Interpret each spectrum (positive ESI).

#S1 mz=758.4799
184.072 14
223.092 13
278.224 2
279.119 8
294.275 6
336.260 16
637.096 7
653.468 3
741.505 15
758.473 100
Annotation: The ion is best explained as C43H69NO8P+. Observed at 316 s.
Assigned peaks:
  184.072: C5H15NO4P+
  653.468: C41H66O4P+
  758.473: C43H69NO8P+ precursor

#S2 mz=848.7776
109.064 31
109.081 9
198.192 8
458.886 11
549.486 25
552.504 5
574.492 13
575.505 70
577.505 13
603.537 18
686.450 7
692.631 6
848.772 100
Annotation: Level 3: TG 50:2 | C53H98O6 | [M+NH4]+. Observed at 701 s.
Assigned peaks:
  109.064: C7H9O+
  549.486: C35H65O4+
  574.492: C37H66O4+•
  575.505: C37H67O4+
  577.505: C36H67NO4+•
  603.537: C39H71O4+
  848.772: C53H102NO6+ precursor

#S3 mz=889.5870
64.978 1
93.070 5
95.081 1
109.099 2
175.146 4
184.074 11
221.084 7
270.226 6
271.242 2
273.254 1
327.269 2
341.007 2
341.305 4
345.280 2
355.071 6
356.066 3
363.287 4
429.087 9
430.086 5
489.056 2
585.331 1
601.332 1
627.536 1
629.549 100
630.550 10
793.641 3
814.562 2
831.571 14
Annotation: Likely formula C47H85O13P ([M+H]+, ion C47H86O13P+). Class: Glycerophospholipids. (p = 0.95). Observed at 361 s.
Assigned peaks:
  93.070: C7H9+
  184.074: C9H12O4+•
  341.305: C21H41O3+
  355.071: C19H16O5P+
  363.287: C23H39O3+
  629.549: C41H73O4+
  831.571: C45H84O11P+ (loss of C2H2O2)

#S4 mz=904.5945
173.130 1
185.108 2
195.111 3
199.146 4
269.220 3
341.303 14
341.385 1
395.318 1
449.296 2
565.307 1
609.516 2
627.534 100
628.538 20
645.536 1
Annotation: Level 3: PI 38:4 | C47H83O13P | [M+NH4]+. Observed at 352 s.
Assigned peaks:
  341.303: C21H41O3+
  627.534: C41H71O4+

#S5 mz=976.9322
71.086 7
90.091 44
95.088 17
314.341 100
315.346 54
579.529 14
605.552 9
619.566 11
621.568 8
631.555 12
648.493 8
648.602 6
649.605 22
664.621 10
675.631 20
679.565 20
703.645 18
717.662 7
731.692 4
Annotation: The ion is C62H122NO6+. Class: Glycerolipids. (p = 0.98). Observed at 508 s.
Assigned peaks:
  71.086: C5H11+
  314.341: C20H44NO+
  605.552: C39H73O4+
  619.566: C40H75O4+
  664.621: C42H82NO4+
  675.631: C44H83O4+
  703.645: C45H85NO4+•
  731.692: C48H91O4+

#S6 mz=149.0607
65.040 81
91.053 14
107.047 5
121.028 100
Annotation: Likely formula C9H8O2 ([M+H]+, ion C9H9O2+). (p = 0.94). Observed at 736 s.
Assigned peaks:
  91.053: C7H7+ (loss of C2H2O2)
  121.028: C7H5O2+ (loss of C2H4)
Chance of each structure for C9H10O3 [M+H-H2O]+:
  0.18 2-Ethoxybenzoic acid, CCOc1ccccc1C(=O)O
  0.82 something else

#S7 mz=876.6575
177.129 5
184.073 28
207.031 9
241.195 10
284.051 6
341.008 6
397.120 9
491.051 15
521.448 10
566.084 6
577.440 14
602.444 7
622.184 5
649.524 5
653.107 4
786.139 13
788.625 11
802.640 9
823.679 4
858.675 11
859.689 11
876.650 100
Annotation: The ion is best explained as C51H91NO8P+. Observed at 412 s.
Assigned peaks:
  184.073: C5H15NO4P+
  241.195: C18H25+
  577.440: C35H62O4P+
  876.650: C51H91NO8P+ precursor

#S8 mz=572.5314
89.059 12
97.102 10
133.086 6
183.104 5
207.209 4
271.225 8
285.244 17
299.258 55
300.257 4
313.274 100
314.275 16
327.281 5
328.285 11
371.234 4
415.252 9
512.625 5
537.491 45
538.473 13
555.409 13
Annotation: DG 15:0_16:0, C34H66O5, [M+NH4]+; diacylglycerol by its class-specific fragments. Observed at 409 s.
Assigned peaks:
  97.102: C7H13+
  271.225: C16H31O3+
  299.258: C18H35O3+
  313.274: C19H37O3+
  328.285: C19H38NO3+

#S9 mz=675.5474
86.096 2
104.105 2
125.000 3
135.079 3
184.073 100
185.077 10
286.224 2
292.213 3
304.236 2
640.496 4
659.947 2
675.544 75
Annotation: Level 3: SM 32:1;O2 | C37H75N2O6P | [M+H]+. Observed at 347 s.
Assigned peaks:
  184.073: C5H15NO4P+
  675.544: C37H76N2O6P+ precursor

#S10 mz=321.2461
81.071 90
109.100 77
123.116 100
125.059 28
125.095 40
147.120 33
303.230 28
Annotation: The ion is C20H33O3+. (p = 0.98). Observed at 173 s.
Assigned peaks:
  81.071: C6H9+
  109.100: C8H13+
  123.116: C9H15+
  125.059: C7H9O2+
  125.095: C8H13O+
  303.230: C20H31O2+ (loss of H2O)

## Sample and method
MS platform: 6560 Q-TOF LC/MS
Study design: Untargeted LC-HRMS lipidomics platform applied to zebrafish liver tissue.
Run type: pooled QC
Data set: Lipidomics of zebrafish liver tissues
Tags: lipidomics
